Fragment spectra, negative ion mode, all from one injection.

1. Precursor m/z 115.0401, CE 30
41.999,21
44.014,12
49.028,10
70.030,13
71.014,100 (C3H3O2- (C2H4O lost))
71.050,24 (C4H7O- (CO2 lost))
85.029,16 (C4H5O2- (CH2O lost))
97.029,35 (C5H5O2- (H2O lost))
98.024,10
115.040,42 (C5H7O3- precursor)
Identity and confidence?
C5H7O3-; most likely C5H8O3 as [M-H]-. No structure assigned. Retention time: 0.3 min.

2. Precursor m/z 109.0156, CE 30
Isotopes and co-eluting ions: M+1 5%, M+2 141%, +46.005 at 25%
40.033,11
41.999,15 (CNO- (C2HN3 lost))
66.010,85
67.030,15
82.030,10
99.029,8
109.015,100 (C3HN4O- precursor)
Annotation?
C3HN4O-; most likely C3H2N4O as [M-H]-. No structure assigned. Retention time: 0.3 min.

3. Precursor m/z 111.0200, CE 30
41.015,18
41.999,58 (CNO- (C3H3NO lost))
55.019,2 (C3H3O- (CN2O lost))
58.030,2
59.014,2
61.988,2
64.007,3
66.010,2
66.035,3
67.019,2
67.030,8 (C3H3N2- (CO2 lost))
68.002,2
68.014,7 (C3H2NO- (HNCO lost))
68.025,22
69.009,7 (C2HN2O- (C2H2O lost))
80.965,2
82.030,2
83.050,3
84.009,4 (C3H2NO2- (HCN lost))
84.020,4
85.004,4 (C2HN2O2- (C2H2 lost))
88.117,1
107.862,1
111.020,100 (C4H3N2O2- precursor)
What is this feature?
C4H3N2O2-; most likely C4H4N2O2 as [M-H]-. No structure assigned. Retention time: 0.3 min.
Chance of each structure for C4H4N2O2 [M-H]-: Uracil, O=c1cc[nH]c(=O)[nH]1 (10%) | 4-hydroxy-1H-pyrimidin-6-one, O=c1cc(O)nc[nH]1 (10%) | other (80%)

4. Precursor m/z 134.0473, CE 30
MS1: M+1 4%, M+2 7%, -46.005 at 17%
66.010,51
71.983,4
76.970,6
80.965,5
92.025,4 (C4H2N3- (CH2N2 lost))
93.021,20
94.981,16
107.024,9
107.037,10 (C4H3N4- (HCN lost))
108.032,22
134.047,100 (C5H4N5- precursor)
What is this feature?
The ion is C5H4N5-. Retention time: 0.3 min.

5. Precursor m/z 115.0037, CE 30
41.003,4
41.999,16
43.019,5 (C2H3O- (C2O3 lost))
44.014,7
44.998,3
59.014,5 (C2H3O2- (C2O2 lost))
68.996,4
69.035,3
69.999,3
70.030,16
71.014,100 (C3H3O2- (CO2 lost))
71.050,18
72.009,6
72.017,3
72.045,5
73.029,3
73.041,3
85.029,20
85.066,3
86.025,5
87.009,3
87.057,4
89.015,3
96.009,4
96.976,8
97.029,29
97.041,5
97.931,8
98.025,3
115.004,24 (C4H3O4- precursor)
Which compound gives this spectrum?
The ion is C4H3O4-. Retention time: 0.3 min.

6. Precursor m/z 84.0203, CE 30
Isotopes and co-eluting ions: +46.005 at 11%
40.019,19
41.015,100
41.999,44 (CNO- (CH2N2 lost))
49.901,14
84.021,65 (C2H2N3O- precursor)
Annotation?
The ion is C2H2N3O-. Retention time: 0.3 min.

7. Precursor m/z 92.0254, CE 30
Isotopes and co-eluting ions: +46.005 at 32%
50.004,26 (C3N- (CH2N2 lost))
65.015,64 (C3HN2- (HCN lost))
66.010,69
67.070,10
74.991,39
92.026,100 (C4H2N3- precursor)
Which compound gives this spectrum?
C4H2N3-; most likely C4H3N3 as [M-H]-. No structure assigned. Retention time: 0.3 min.

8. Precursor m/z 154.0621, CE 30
41.999,100 (CNO- (C5H8N2O lost))
97.029,29 (C5H5O2- (CH3N3 lost))
109.970,27
110.025,45 (C5H4NO2- (CH4N2 lost))
111.020,92 (C4H3N2O2- (C2H5N lost))
111.030,26
112.016,41 (C3H2N3O2- (C3H6 lost))
112.051,35 (C4H6N3O- (C2H2O lost))
127.051,33 (C5H7N2O2- (HCN lost))
Identity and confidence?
The ion is C6H8N3O2-. Retention time: 0.3 min.

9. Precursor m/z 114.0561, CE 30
41.003,29 (C2HO- (C3H7NO lost))
41.999,47 (CNO- (C4H8O lost))
68.996,96
70.030,39 (C3H4NO- (C2H4O lost))
71.014,100 (C3H3O2- (C2H5N lost))
71.051,21 (C4H7O- (HNCO lost))
84.993,15
85.029,23 (C4H5O2- (CH3N lost))
97.030,23 (C5H5O2- (NH3 lost))
114.056,22 (C5H8NO2- precursor)
Best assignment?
The ion is C5H8NO2-. Retention time: 0.3 min.

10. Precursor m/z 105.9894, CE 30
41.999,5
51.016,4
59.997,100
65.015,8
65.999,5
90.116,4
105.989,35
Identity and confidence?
No annotation. Retention time: 0.3 min.

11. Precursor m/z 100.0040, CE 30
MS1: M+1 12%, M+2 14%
41.067,15
41.999,100 (CNO- (C2H2O2 lost))
56.014,46 (C2H2NO- (CO2 lost))
56.996,46
100.004,65 (C3H2NO3- precursor)
What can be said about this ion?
The ion is C3H2NO3-. Retention time: 0.3 min.

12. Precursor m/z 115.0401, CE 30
41.999,25
44.014,14
70.030,15
71.014,100 (C3H3O2- (C2H4O lost))
71.050,22 (C4H7O- (CO2 lost))
85.029,18 (C4H5O2- (CH2O lost))
97.029,28 (C5H5O2- (H2O lost))
100.095,13
115.040,48 (C5H7O3- precursor)
What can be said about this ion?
C5H7O3-; most likely C5H8O3 as [M-H]-. No structure assigned. Retention time: 0.4 min.

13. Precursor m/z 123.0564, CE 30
41.999,27 (CNO- (C5H7N lost))
58.030,16 (C2H4NO- (C4H3N lost))
61.988,14
70.983,11
79.957,42
81.046,63 (C4H5N2- (C2H2O lost))
82.030,37 (C4H4NO- (C2H3N lost))
94.981,41
95.976,23
123.056,100 (C6H7N2O- precursor)
Identity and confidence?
The ion is C6H7N2O-. Retention time: 0.4 min.

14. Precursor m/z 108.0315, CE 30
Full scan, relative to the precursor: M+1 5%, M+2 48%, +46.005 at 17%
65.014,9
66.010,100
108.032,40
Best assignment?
C3H2N5-; most likely C3H3N5 as [M-H]-. No structure assigned. Retention time: 0.4 min.

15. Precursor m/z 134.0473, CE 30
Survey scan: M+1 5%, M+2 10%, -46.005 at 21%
66.010,61
90.924,4
93.021,21
94.981,13
107.024,12
107.037,6 (C4H3N4- (HCN lost))
108.031,22
134.047,100 (C5H4N5- precursor)
Which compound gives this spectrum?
The ion is C5H4N5-. Retention time: 0.4 min.

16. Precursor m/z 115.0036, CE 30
41.003,3
41.999,18
43.019,5 (C2H3O- (C2O3 lost))
44.014,7
44.998,4
59.014,4 (C2H3O2- (C2O2 lost))
68.996,3
69.035,4
70.030,15
71.014,100 (C3H3O2- (CO2 lost))
71.050,19
72.009,5
72.046,3
73.041,4
85.030,19
86.024,3
87.045,2
89.014,6
96.009,4
96.976,7
97.004,3
97.030,25
97.931,6
98.025,4
115.004,23 (C4H3O4- precursor)
What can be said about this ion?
The ion is C4H3O4-. Retention time: 0.4 min.

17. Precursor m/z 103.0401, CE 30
40.019,6
41.999,10
57.035,5 (C3H5O- (CH2O2 lost))
59.014,100 (C2H3O2- (C2H4O lost))
60.009,46
61.988,41
73.030,9 (C3H5O2- (CH2O lost))
76.007,5
103.040,23 (C4H7O3- precursor)
Identity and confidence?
The ion is C4H7O3-. Retention time: 0.4 min.

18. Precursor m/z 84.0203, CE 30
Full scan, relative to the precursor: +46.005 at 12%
40.019,20
41.015,100
41.999,59 (CNO- (CH2N2 lost))
84.020,83 (C2H2N3O- precursor)
What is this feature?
The ion is C2H2N3O-. Retention time: 0.4 min.

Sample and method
MS platform: Thermo Orbitrap Exploris 120
Sample metadata: run type: pooled QC; chromatography: HILIC; ACQUITY UPLC BEH Amide (150 x 2.1 mm, 1.7 μm); material: Tumor cells
Project: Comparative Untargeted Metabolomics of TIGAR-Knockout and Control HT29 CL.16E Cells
